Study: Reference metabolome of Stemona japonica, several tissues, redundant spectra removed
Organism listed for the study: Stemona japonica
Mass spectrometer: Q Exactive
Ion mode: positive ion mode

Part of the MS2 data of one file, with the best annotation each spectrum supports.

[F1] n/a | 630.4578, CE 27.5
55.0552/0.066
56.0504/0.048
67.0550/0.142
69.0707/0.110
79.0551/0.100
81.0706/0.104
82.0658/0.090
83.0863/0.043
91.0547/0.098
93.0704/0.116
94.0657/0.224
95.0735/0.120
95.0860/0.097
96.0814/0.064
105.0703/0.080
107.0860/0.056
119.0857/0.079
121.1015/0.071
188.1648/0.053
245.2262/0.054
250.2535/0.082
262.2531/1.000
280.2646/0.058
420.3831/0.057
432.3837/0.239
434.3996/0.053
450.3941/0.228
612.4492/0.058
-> The ion is C34H64NO9+.
Assigned peaks: m/z 612.4492 C34H62NO8+; m/z 450.3941 C28H52NO3+; m/z 434.3996 C28H52NO2+; m/z 432.3837 C28H50NO2+; m/z 420.3831 C27H50NO2+; m/z 280.2646 C18H34NO+; m/z 262.2531 C18H32N+; m/z 250.2535 C17H32N+; m/z 245.2262 C18H29+; m/z 188.1648 C10H22NO2+; m/z 121.1015 C9H13+; m/z 119.0857 C9H11+; m/z 107.0860 C8H11+; m/z 105.0703 C8H9+; m/z 95.0860 C7H11+; m/z 93.0704 C7H9+; m/z 91.0547 C7H7+; m/z 83.0863 C6H11+; m/z 81.0706 C6H9+; m/z 79.0551 C6H7+; m/z 69.0707 C5H9+; m/z 67.0550 C5H7+; m/z 55.0552 C4H7+

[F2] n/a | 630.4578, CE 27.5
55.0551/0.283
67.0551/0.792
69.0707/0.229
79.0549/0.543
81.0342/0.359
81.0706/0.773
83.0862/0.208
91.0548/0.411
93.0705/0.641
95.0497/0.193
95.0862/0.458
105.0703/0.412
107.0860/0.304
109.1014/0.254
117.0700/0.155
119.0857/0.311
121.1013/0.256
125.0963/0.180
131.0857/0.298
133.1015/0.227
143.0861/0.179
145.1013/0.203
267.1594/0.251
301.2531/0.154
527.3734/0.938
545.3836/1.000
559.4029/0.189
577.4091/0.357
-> C34H64NO9+; most likely C34H60O9 as [M+NH4]+. No structure assigned.
Assigned peaks: m/z 577.4091 C34H57O7+; m/z 545.3836 C33H53O6+; m/z 527.3734 C33H51O5+; m/z 301.2531 C21H33O+; m/z 267.1594 C15H23O4+; m/z 145.1013 C11H13+; m/z 143.0861 C11H11+; m/z 133.1015 C10H13+; m/z 131.0857 C10H11+; m/z 125.0963 C8H13O+; m/z 121.1013 C9H13+; m/z 119.0857 C9H11+; m/z 117.0700 C9H9+; m/z 109.1014 C8H13+; m/z 107.0860 C8H11+; m/z 105.0703 C8H9+; m/z 95.0862 C7H11+; m/z 95.0497 C6H7O+; m/z 93.0705 C7H9+; m/z 91.0548 C7H7+; m/z 83.0862 C6H11+; m/z 81.0706 C6H9+; m/z 81.0342 C5H5O+; m/z 79.0549 C6H7+; m/z 69.0707 C5H9+; m/z 67.0551 C5H7+; m/z 55.0551 C4H7+

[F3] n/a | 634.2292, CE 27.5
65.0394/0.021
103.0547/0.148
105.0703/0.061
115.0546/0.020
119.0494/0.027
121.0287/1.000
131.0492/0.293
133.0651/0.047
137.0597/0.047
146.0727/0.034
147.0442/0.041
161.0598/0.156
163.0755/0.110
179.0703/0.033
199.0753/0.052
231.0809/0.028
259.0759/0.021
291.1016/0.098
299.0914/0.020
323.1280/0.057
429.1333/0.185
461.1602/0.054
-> C34H36NO11+; most likely C34H32O11 as [M+NH4]+. No structure assigned. Class: Furanoid lignans.
Assigned peaks: m/z 461.1602 C27H25O7+; m/z 429.1333 C26H21O6+; m/z 323.1280 C20H19O4+; m/z 291.1016 C19H15O3+; m/z 199.0753 C13H11O2+; m/z 163.0755 C10H11O2+; m/z 161.0598 C10H9O2+; m/z 147.0442 C9H7O2+; m/z 137.0597 C8H9O2+; m/z 133.0651 C9H9O+; m/z 131.0492 C9H7O+; m/z 121.0287 C7H5O2+; m/z 105.0703 C8H9+; m/z 103.0547 C8H7+
Possible structures for C34H32O11 [M+NH4]+ (probability): COc1cc(C(O)C(COC(=O)c2ccc(O)cc2)Oc2ccc(C=CCOC(=O)c3ccc(O)cc3)cc2OC)ccc1O (in silico) 12%; COc1ccc(C(O)C(COC(=O)c2ccc(O)cc2)Oc2ccc(C=CCOC(=O)c3ccc(O)cc3)cc2OC)cc1O (in silico) 9%; not listed 79%

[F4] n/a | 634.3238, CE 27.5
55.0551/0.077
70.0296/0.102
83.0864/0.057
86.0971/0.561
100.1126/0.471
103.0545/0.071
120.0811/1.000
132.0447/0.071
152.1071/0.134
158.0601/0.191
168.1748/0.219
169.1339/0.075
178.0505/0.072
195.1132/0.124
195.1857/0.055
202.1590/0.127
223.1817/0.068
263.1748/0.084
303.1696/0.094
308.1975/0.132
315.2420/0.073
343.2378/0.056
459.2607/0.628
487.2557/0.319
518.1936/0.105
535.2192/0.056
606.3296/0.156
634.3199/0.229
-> C34H44N5O7+; most likely C34H43N5O7 as [M+H]+. No structure assigned.
Assigned peaks: m/z 634.3199 C34H44N5O7+ (precursor); m/z 606.3296 C33H44N5O6+; m/z 535.2192 C28H31N4O7+; m/z 518.1936 C28H28N3O7+; m/z 487.2557 C25H35N4O6+; m/z 459.2607 C24H35N4O5+; m/z 343.2378 C21H31N2O2+; m/z 308.1975 C16H26N3O3+; m/z 303.1696 C17H23N2O3+; m/z 263.1748 C15H23N2O2+; m/z 202.1590 C14H20N+; m/z 195.1857 C12H23N2+; m/z 195.1132 C10H15N2O2+; m/z 178.0505 C9H8NO3+; m/z 169.1339 C9H17N2O+; m/z 168.1748 C11H22N+; m/z 158.0601 C10H8NO+; m/z 152.1071 C9H14NO+; m/z 132.0447 C8H6NO+; m/z 120.0811 C8H10N+; m/z 103.0545 C8H7+; m/z 100.1126 C6H14N+; m/z 86.0971 C5H12N+; m/z 83.0864 C6H11+; m/z 70.0296 C3H4NO+; m/z 55.0551 C4H7+

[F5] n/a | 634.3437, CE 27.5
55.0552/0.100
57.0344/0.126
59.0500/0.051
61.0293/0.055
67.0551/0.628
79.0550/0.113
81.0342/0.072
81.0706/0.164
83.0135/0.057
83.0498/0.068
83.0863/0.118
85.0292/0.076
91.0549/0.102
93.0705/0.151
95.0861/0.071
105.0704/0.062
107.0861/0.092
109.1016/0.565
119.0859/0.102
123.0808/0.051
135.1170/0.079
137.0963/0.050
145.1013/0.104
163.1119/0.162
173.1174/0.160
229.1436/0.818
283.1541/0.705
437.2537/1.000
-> C30H52NO13+; most likely C30H48O13 as [M+NH4]+. No structure assigned.
Assigned peaks: m/z 437.2537 C24H37O7+; m/z 283.1541 C15H23O5+; m/z 229.1436 C12H21O4+; m/z 173.1174 C9H17O3+; m/z 163.1119 C11H15O+; m/z 145.1013 C11H13+; m/z 137.0963 C9H13O+; m/z 135.1170 C10H15+; m/z 123.0808 C8H11O+; m/z 119.0859 C9H11+; m/z 109.1016 C8H13+; m/z 107.0861 C8H11+; m/z 105.0704 C8H9+; m/z 95.0861 C7H11+; m/z 93.0705 C7H9+; m/z 91.0549 C7H7+; m/z 85.0292 C4H5O2+; m/z 83.0863 C6H11+; m/z 83.0498 C5H7O+; m/z 83.0135 C4H3O2+; m/z 81.0706 C6H9+; m/z 81.0342 C5H5O+; m/z 79.0550 C6H7+; m/z 67.0551 C5H7+; m/z 61.0293 C2H5O2+; m/z 59.0500 C3H7O+; m/z 57.0344 C3H5O+; m/z 55.0552 C4H7+

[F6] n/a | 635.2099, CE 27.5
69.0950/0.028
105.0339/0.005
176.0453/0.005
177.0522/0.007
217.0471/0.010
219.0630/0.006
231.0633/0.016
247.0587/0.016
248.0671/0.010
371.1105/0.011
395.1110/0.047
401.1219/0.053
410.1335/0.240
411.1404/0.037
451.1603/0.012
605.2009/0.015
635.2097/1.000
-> C32H36NaO12+; most likely C32H36O12 as [M+Na]+. No structure assigned. Class: Furanoid lignans.
Assigned peaks: m/z 635.2097 C32H36NaO12+ (precursor); m/z 605.2009 C31H34NaO11+; m/z 451.1603 C22H27O10+; m/z 411.1404 C21H24NaO7+; m/z 410.1335 C21H23NaO7+•; m/z 395.1110 C20H20NaO7+; m/z 371.1105 C18H20NaO7+; m/z 247.0587 C11H12NaO5+; m/z 231.0633 C11H12NaO4+; m/z 217.0471 C10H10NaO4+
Possible structures for C32H36O12 [M+Na]+ (probability): COc1cc(C2OCC3C(c4cc(OC)c(OC(CO)C(=O)c5cc(OC)c(O)c(OC)c5)c(OC)c4)OCC23)ccc1O (in silico) 15%; COc1cc(C2OCC3C(c4cc(OC)c(OC(CO)C(=O)c5ccc(OC)c(O)c5OC)c(OC)c4)OCC23)ccc1O (in silico) 3%; not listed 82%

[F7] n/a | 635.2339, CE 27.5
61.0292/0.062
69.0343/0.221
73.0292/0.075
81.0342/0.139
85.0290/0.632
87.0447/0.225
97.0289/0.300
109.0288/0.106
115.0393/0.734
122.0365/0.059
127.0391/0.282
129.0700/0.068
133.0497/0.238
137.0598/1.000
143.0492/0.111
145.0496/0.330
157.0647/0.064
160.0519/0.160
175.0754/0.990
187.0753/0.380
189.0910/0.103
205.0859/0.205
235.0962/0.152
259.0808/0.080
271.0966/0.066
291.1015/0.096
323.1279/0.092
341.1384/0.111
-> The ion is C31H39O14+.
Assigned peaks: m/z 341.1384 C20H21O5+; m/z 323.1279 C20H19O4+; m/z 291.1015 C19H15O3+; m/z 271.0966 C16H15O4+; m/z 259.0808 C11H15O7+; m/z 235.0962 C13H15O4+; m/z 205.0859 C12H13O3+; m/z 189.0910 C12H13O2+; m/z 187.0753 C12H11O2+; m/z 175.0754 C11H11O2+; m/z 160.0519 C10H8O2+•; m/z 157.0647 C11H9O+; m/z 145.0496 C6H9O4+; m/z 143.0492 C10H7O+; m/z 137.0598 C8H9O2+; m/z 133.0497 C5H9O4+; m/z 129.0700 C10H9+; m/z 127.0391 C6H7O3+; m/z 115.0393 C5H7O3+; m/z 109.0288 C6H5O2+; m/z 97.0289 C5H5O2+; m/z 87.0447 C4H7O2+; m/z 85.0290 C4H5O2+; m/z 81.0342 C5H5O+; m/z 73.0292 C3H5O2+; m/z 69.0343 C4H5O+; m/z 61.0292 C2H5O2+

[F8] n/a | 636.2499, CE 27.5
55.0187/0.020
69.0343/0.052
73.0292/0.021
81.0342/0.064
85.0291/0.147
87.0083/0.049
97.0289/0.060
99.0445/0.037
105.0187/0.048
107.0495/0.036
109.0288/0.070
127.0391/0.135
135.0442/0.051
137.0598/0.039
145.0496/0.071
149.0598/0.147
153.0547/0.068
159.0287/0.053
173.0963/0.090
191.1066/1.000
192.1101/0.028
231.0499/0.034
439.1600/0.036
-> C27H42NO16+; most likely C27H38O16 as [M+NH4]+. No structure assigned. Class: Organooxygen compounds.
Assigned peaks: m/z 191.1066 C12H15O2+; m/z 173.0963 C12H13O+; m/z 159.0287 C6H7O5+; m/z 153.0547 C8H9O3+; m/z 149.0598 C9H9O2+; m/z 145.0496 C6H9O4+; m/z 135.0442 C8H7O2+; m/z 127.0391 C6H7O3+; m/z 109.0288 C6H5O2+; m/z 105.0187 C3H5O4+; m/z 97.0289 C5H5O2+; m/z 87.0083 C3H3O3+; m/z 85.0291 C4H5O2+; m/z 81.0342 C5H5O+; m/z 69.0343 C4H5O+

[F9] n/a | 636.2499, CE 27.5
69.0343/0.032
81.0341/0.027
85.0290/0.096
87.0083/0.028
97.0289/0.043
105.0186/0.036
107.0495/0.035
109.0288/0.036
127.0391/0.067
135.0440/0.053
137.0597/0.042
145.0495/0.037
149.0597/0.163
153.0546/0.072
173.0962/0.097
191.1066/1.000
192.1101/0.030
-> C27H42NO16+; most likely C27H38O16 as [M+NH4]+. No structure assigned. Class: Organooxygen compounds.
Assigned peaks: m/z 191.1066 C12H15O2+; m/z 173.0962 C12H13O+; m/z 153.0546 C8H9O3+; m/z 149.0597 C9H9O2+; m/z 137.0597 C8H9O2+; m/z 135.0440 C8H7O2+; m/z 127.0391 C6H7O3+; m/z 97.0289 C5H5O2+; m/z 85.0290 C4H5O2+

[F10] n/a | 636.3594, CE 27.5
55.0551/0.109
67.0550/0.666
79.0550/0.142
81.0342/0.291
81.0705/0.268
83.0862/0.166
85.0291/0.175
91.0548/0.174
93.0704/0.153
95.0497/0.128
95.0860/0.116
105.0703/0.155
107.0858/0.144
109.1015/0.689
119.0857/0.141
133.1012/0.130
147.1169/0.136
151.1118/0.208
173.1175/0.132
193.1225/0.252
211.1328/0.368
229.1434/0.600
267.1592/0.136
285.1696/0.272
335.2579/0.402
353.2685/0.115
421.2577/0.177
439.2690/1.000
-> C30H54NO13+; most likely C30H50O13 as [M+NH4]+. No structure assigned.
Assigned peaks: m/z 439.2690 C24H39O7+; m/z 353.2685 C21H37O4+; m/z 335.2579 C21H35O3+; m/z 285.1696 C15H25O5+; m/z 267.1592 C15H23O4+; m/z 229.1434 C12H21O4+; m/z 211.1328 C12H19O3+; m/z 193.1225 C12H17O2+; m/z 173.1175 C9H17O3+; m/z 151.1118 C10H15O+; m/z 147.1169 C11H15+; m/z 133.1012 C10H13+; m/z 119.0857 C9H11+; m/z 109.1015 C8H13+; m/z 107.0858 C8H11+; m/z 105.0703 C8H9+; m/z 95.0860 C7H11+; m/z 95.0497 C6H7O+; m/z 93.0704 C7H9+; m/z 91.0548 C7H7+; m/z 85.0291 C4H5O2+; m/z 83.0862 C6H11+; m/z 81.0705 C6H9+; m/z 81.0342 C5H5O+; m/z 79.0550 C6H7+; m/z 67.0550 C5H7+; m/z 55.0551 C4H7+

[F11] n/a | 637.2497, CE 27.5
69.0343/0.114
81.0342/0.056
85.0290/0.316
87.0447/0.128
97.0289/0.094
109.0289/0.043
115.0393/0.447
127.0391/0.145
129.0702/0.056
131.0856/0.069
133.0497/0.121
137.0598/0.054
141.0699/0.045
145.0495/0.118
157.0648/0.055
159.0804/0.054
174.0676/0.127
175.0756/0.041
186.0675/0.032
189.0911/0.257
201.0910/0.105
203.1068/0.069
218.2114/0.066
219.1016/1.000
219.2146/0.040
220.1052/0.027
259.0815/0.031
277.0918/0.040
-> The ion is C31H41O14+.
Assigned peaks: m/z 277.0918 C11H17O8+; m/z 219.1016 C13H15O3+; m/z 203.1068 C13H15O2+; m/z 201.0910 C13H13O2+; m/z 189.0911 C12H13O2+; m/z 175.0756 C11H11O2+; m/z 174.0676 C11H10O2+•; m/z 159.0804 C11H11O+; m/z 157.0648 C11H9O+; m/z 145.0495 C6H9O4+; m/z 141.0699 C11H9+; m/z 137.0598 C8H9O2+; m/z 133.0497 C5H9O4+; m/z 131.0856 C10H11+; m/z 129.0702 C10H9+; m/z 127.0391 C6H7O3+; m/z 115.0393 C5H7O3+; m/z 109.0289 C6H5O2+; m/z 97.0289 C5H5O2+; m/z 87.0447 C4H7O2+; m/z 85.0290 C4H5O2+; m/z 81.0342 C5H5O+; m/z 69.0343 C4H5O+

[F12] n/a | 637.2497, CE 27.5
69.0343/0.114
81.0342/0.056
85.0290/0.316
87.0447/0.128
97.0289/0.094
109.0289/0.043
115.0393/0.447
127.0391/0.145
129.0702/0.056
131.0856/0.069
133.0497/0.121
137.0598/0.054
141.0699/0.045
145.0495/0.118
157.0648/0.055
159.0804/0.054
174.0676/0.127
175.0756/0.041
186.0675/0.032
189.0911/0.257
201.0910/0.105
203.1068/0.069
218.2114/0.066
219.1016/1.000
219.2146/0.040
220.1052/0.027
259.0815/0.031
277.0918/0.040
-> The ion is C31H41O14+.
Assigned peaks: m/z 277.0918 C11H17O8+; m/z 219.1016 C13H15O3+; m/z 203.1068 C13H15O2+; m/z 201.0910 C13H13O2+; m/z 189.0911 C12H13O2+; m/z 175.0756 C11H11O2+; m/z 174.0676 C11H10O2+•; m/z 159.0804 C11H11O+; m/z 157.0648 C11H9O+; m/z 145.0495 C6H9O4+; m/z 141.0699 C11H9+; m/z 137.0598 C8H9O2+; m/z 133.0497 C5H9O4+; m/z 131.0856 C10H11+; m/z 129.0702 C10H9+; m/z 127.0391 C6H7O3+; m/z 115.0393 C5H7O3+; m/z 109.0289 C6H5O2+; m/z 97.0289 C5H5O2+; m/z 87.0447 C4H7O2+; m/z 85.0290 C4H5O2+; m/z 81.0342 C5H5O+; m/z 69.0343 C4H5O+

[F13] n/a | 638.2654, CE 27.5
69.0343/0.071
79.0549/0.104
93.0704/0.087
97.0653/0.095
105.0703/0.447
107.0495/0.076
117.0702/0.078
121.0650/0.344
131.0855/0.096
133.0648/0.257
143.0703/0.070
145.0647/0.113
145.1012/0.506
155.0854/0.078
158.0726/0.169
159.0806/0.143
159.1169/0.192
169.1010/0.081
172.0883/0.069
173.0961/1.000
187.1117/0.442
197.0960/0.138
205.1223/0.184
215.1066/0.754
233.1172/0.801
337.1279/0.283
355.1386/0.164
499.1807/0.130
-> Formula C27H40O16 ([M+NH4]+), rings plus double bonds: 8. No structure assigned.
Assigned peaks: m/z 355.1386 C17H23O8+; m/z 337.1279 C17H21O7+; m/z 233.1172 C14H17O3+; m/z 215.1066 C14H15O2+; m/z 205.1223 C13H17O2+; m/z 197.0960 C14H13O+; m/z 187.1117 C13H15O+; m/z 173.0961 C12H13O+; m/z 169.1010 C13H13+; m/z 159.1169 C12H15+; m/z 159.0806 C11H11O+; m/z 158.0726 C11H10O+•; m/z 155.0854 C12H11+; m/z 145.1012 C11H13+; m/z 145.0647 C10H9O+; m/z 143.0703 C7H11O3+; m/z 133.0648 C9H9O+; m/z 131.0855 C10H11+; m/z 121.0650 C8H9O+; m/z 117.0702 C9H9+; m/z 107.0495 C7H7O+; m/z 105.0703 C8H9+; m/z 97.0653 C6H9O+; m/z 93.0704 C7H9+; m/z 79.0549 C6H7+; m/z 69.0343 C4H5O+

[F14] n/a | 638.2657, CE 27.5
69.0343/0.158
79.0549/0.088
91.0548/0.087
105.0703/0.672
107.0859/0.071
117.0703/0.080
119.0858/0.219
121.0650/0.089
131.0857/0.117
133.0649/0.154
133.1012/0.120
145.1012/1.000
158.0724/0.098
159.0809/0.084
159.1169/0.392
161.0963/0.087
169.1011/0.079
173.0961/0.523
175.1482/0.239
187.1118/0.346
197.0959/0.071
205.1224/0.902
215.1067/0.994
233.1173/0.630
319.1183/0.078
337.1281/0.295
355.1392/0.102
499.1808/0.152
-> C27H44NO16+ fits the precursor and fragments; [M+NH4]+ of C27H40O16. Structure not assigned.
Assigned peaks: m/z 355.1392 C17H23O8+; m/z 337.1281 C17H21O7+; m/z 319.1183 C17H19O6+; m/z 233.1173 C14H17O3+; m/z 215.1067 C14H15O2+; m/z 205.1224 C13H17O2+; m/z 197.0959 C14H13O+; m/z 187.1118 C13H15O+; m/z 175.1482 C13H19+; m/z 173.0961 C12H13O+; m/z 169.1011 C13H13+; m/z 161.0963 C11H13O+; m/z 159.1169 C12H15+; m/z 159.0809 C11H11O+; m/z 145.1012 C11H13+; m/z 133.1012 C10H13+; m/z 133.0649 C9H9O+; m/z 131.0857 C10H11+; m/z 121.0650 C8H9O+; m/z 119.0858 C9H11+; m/z 117.0703 C9H9+; m/z 107.0859 C8H11+; m/z 105.0703 C8H9+; m/z 91.0548 C7H7+; m/z 79.0549 C6H7+; m/z 69.0343 C4H5O+

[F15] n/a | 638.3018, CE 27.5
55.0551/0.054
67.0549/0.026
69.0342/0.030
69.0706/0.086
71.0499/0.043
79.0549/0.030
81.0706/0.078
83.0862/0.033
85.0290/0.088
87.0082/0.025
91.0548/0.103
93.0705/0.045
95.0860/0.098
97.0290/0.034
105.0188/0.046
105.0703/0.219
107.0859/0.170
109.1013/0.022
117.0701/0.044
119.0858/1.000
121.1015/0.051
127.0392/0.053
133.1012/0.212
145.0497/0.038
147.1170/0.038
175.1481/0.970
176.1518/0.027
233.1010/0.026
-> C28H48NO15+; most likely C28H44O15 as [M+NH4]+. No structure assigned.
Assigned peaks: m/z 175.1481 C13H19+; m/z 133.1012 C10H13+; m/z 127.0392 C6H7O3+; m/z 121.1015 C9H13+; m/z 119.0858 C9H11+; m/z 117.0701 C9H9+; m/z 107.0859 C8H11+; m/z 105.0703 C8H9+; m/z 105.0188 C3H5O4+; m/z 95.0860 C7H11+; m/z 93.0705 C7H9+; m/z 91.0548 C7H7+; m/z 85.0290 C4H5O2+; m/z 81.0706 C6H9+; m/z 71.0499 C4H7O+; m/z 69.0706 C5H9+; m/z 55.0551 C4H7+

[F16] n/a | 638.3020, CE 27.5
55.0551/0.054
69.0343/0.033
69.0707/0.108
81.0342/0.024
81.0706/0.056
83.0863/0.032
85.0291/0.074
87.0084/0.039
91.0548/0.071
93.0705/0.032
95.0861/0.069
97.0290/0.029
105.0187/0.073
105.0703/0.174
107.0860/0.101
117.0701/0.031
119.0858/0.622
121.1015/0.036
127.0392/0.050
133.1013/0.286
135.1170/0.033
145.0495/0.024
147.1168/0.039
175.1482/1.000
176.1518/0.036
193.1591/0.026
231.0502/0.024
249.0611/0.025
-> C28H48NO15+; most likely C28H44O15 as [M+NH4]+. No structure assigned.
Assigned peaks: m/z 175.1482 C13H19+; m/z 133.1013 C10H13+; m/z 127.0392 C6H7O3+; m/z 119.0858 C9H11+; m/z 107.0860 C8H11+; m/z 105.0703 C8H9+; m/z 105.0187 C3H5O4+; m/z 95.0861 C7H11+; m/z 91.0548 C7H7+; m/z 85.0291 C4H5O2+; m/z 81.0706 C6H9+; m/z 69.0707 C5H9+; m/z 55.0551 C4H7+

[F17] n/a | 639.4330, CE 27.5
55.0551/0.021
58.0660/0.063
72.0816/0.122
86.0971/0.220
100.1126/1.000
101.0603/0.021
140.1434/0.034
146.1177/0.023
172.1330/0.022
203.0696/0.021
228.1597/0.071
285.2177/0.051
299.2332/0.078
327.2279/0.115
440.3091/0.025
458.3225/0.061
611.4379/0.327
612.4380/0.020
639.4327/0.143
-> C33H59N4O8+; most likely C33H58N4O8 as [M+H]+. No structure assigned. Class: Peptidomimetics.
Assigned peaks: m/z 639.4327 C33H59N4O8+ (precursor); m/z 611.4379 C32H59N4O7+; m/z 458.3225 C23H44N3O6+; m/z 327.2279 C17H31N2O4+; m/z 299.2332 C16H31N2O3+; m/z 285.2177 C15H29N2O3+; m/z 228.1597 C12H22NO3+; m/z 100.1126 C6H14N+; m/z 86.0971 C5H12N+; m/z 72.0816 C4H10N+; m/z 58.0660 C3H8N+
Possible structures for C33H58N4O8 [M+H]+ (probability): Sporidesmolide-I, CC(C)CC1N=C(O)C(C(C)C)N=C(O)C(C(C)C)OC(=O)C(CC(C)C)N(C)C(=O)C(C(C)C)N=C(O)C(C(C)C)OC1=O 30%; CC(C)CC1NC(=O)C(C(C)C)NC(=O)CC(C)COC(=O)C(CC(C)C)N(C)C(=O)C(C(C)C)NC(=O)C(C(C)C)OC1=O 15%; not listed 55%

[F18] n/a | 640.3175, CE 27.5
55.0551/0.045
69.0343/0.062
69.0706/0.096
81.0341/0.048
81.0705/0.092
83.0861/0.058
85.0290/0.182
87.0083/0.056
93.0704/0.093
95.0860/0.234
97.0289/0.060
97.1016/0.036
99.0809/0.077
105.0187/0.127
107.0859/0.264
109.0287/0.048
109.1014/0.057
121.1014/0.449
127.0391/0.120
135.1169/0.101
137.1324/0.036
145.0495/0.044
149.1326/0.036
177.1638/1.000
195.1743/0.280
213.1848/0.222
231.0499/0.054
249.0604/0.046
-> C28H50NO15+; most likely C28H46O15 as [M+NH4]+. No structure assigned. Class: Prenol lipids.
Assigned peaks: m/z 249.0604 C9H13O8+; m/z 231.0499 C9H11O7+; m/z 213.1848 C13H25O2+; m/z 195.1743 C13H23O+; m/z 177.1638 C13H21+; m/z 145.0495 C6H9O4+; m/z 135.1169 C10H15+; m/z 127.0391 C6H7O3+; m/z 121.1014 C9H13+; m/z 109.1014 C8H13+; m/z 109.0287 C6H5O2+; m/z 107.0859 C8H11+; m/z 105.0187 C3H5O4+; m/z 99.0809 C6H11O+; m/z 97.0289 C5H5O2+; m/z 95.0860 C7H11+; m/z 93.0704 C7H9+; m/z 87.0083 C3H3O3+; m/z 85.0290 C4H5O2+; m/z 83.0861 C6H11+; m/z 81.0705 C6H9+; m/z 81.0341 C5H5O+; m/z 69.0706 C5H9+; m/z 69.0343 C4H5O+; m/z 55.0551 C4H7+

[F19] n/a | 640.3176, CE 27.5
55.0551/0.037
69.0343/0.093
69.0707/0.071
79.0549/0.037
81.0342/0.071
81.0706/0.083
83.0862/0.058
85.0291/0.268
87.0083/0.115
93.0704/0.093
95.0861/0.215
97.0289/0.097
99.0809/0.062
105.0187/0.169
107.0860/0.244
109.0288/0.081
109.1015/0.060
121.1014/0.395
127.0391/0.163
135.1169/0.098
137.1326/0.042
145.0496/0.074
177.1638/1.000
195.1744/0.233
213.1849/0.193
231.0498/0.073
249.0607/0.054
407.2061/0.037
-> C28H50NO15+; most likely C28H46O15 as [M+NH4]+. No structure assigned. Class: Prenol lipids.
Assigned peaks: m/z 249.0607 C9H13O8+; m/z 231.0498 C9H11O7+; m/z 213.1849 C13H25O2+; m/z 195.1744 C13H23O+; m/z 177.1638 C13H21+; m/z 145.0496 C6H9O4+; m/z 137.1326 C10H17+; m/z 135.1169 C10H15+; m/z 127.0391 C6H7O3+; m/z 121.1014 C9H13+; m/z 109.1015 C8H13+; m/z 109.0288 C6H5O2+; m/z 107.0860 C8H11+; m/z 105.0187 C3H5O4+; m/z 99.0809 C6H11O+; m/z 97.0289 C5H5O2+; m/z 95.0861 C7H11+; m/z 93.0704 C7H9+; m/z 87.0083 C3H3O3+; m/z 85.0291 C4H5O2+; m/z 83.0862 C6H11+; m/z 81.0706 C6H9+; m/z 81.0342 C5H5O+; m/z 69.0707 C5H9+; m/z 69.0343 C4H5O+

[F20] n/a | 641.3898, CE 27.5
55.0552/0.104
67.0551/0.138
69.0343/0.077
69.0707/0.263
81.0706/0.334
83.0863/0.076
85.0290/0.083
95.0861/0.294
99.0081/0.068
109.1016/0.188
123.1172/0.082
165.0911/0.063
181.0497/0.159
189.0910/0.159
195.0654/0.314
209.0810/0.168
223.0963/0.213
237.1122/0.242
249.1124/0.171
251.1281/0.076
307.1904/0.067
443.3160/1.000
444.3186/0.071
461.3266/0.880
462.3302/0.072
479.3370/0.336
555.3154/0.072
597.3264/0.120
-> The ion is C34H57O11+.
Assigned peaks: m/z 597.3264 C31H49O11+; m/z 555.3154 C29H47O10+; m/z 479.3370 C28H47O6+; m/z 461.3266 C28H45O5+; m/z 443.3160 C28H43O4+; m/z 307.1904 C18H27O4+; m/z 251.1281 C14H19O4+; m/z 249.1124 C14H17O4+; m/z 237.1122 C13H17O4+; m/z 223.0963 C12H15O4+; m/z 209.0810 C11H13O4+; m/z 195.0654 C10H11O4+; m/z 189.0910 C12H13O2+; m/z 181.0497 C9H9O4+; m/z 165.0911 C10H13O2+; m/z 123.1172 C9H15+; m/z 109.1016 C8H13+; m/z 99.0081 C4H3O3+; m/z 95.0861 C7H11+; m/z 85.0290 C4H5O2+; m/z 83.0863 C6H11+; m/z 81.0706 C6H9+; m/z 69.0707 C5H9+; m/z 69.0343 C4H5O+; m/z 67.0551 C5H7+; m/z 55.0552 C4H7+

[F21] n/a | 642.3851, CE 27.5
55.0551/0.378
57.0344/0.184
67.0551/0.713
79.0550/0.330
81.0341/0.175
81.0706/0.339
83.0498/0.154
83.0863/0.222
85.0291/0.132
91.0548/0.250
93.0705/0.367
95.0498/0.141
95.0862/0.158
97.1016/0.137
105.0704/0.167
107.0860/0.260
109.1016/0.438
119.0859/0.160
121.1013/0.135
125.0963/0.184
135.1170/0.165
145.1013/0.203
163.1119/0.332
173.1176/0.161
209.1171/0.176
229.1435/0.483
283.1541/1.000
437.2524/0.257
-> C33H56NO11+; most likely C33H52O11 as [M+NH4]+. No structure assigned.
Assigned peaks: m/z 437.2524 C24H37O7+; m/z 283.1541 C15H23O5+; m/z 229.1435 C12H21O4+; m/z 209.1171 C12H17O3+; m/z 173.1176 C9H17O3+; m/z 163.1119 C11H15O+; m/z 145.1013 C11H13+; m/z 135.1170 C10H15+; m/z 125.0963 C8H13O+; m/z 121.1013 C9H13+; m/z 119.0859 C9H11+; m/z 109.1016 C8H13+; m/z 107.0860 C8H11+; m/z 105.0704 C8H9+; m/z 97.1016 C7H13+; m/z 95.0862 C7H11+; m/z 95.0498 C6H7O+; m/z 93.0705 C7H9+; m/z 91.0548 C7H7+; m/z 85.0291 C4H5O2+; m/z 83.0863 C6H11+; m/z 83.0498 C5H7O+; m/z 81.0706 C6H9+; m/z 81.0341 C5H5O+; m/z 79.0550 C6H7+; m/z 67.0551 C5H7+; m/z 57.0344 C3H5O+; m/z 55.0551 C4H7+

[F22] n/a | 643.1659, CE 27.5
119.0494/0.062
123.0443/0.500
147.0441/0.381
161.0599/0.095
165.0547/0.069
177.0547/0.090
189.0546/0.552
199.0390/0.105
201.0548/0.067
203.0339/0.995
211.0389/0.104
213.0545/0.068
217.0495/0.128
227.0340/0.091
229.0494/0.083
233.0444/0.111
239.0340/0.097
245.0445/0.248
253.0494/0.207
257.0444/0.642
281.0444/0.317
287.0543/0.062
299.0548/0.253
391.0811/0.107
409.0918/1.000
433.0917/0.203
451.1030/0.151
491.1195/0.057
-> C31H31O15+; most likely C31H30O15 as [M+H]+. No structure assigned.
Assigned peaks: m/z 491.1195 C23H23O12+; m/z 451.1030 C24H19O9+; m/z 433.0917 C24H17O8+; m/z 409.0918 C22H17O8+; m/z 391.0811 C22H15O7+; m/z 299.0548 C16H11O6+; m/z 287.0543 C15H11O6+; m/z 281.0444 C16H9O5+; m/z 257.0444 C14H9O5+; m/z 253.0494 C15H9O4+; m/z 245.0445 C13H9O5+; m/z 233.0444 C12H9O5+; m/z 229.0494 C13H9O4+; m/z 227.0340 C13H7O4+; m/z 217.0495 C12H9O4+; m/z 213.0545 C13H9O3+; m/z 211.0389 C13H7O3+; m/z 203.0339 C11H7O4+; m/z 201.0548 C12H9O3+; m/z 199.0390 C12H7O3+; m/z 189.0546 C11H9O3+; m/z 177.0547 C10H9O3+; m/z 165.0547 C9H9O3+; m/z 161.0599 C10H9O2+; m/z 147.0441 C9H7O2+; m/z 123.0443 C7H7O2+; m/z 119.0494 C8H7O+
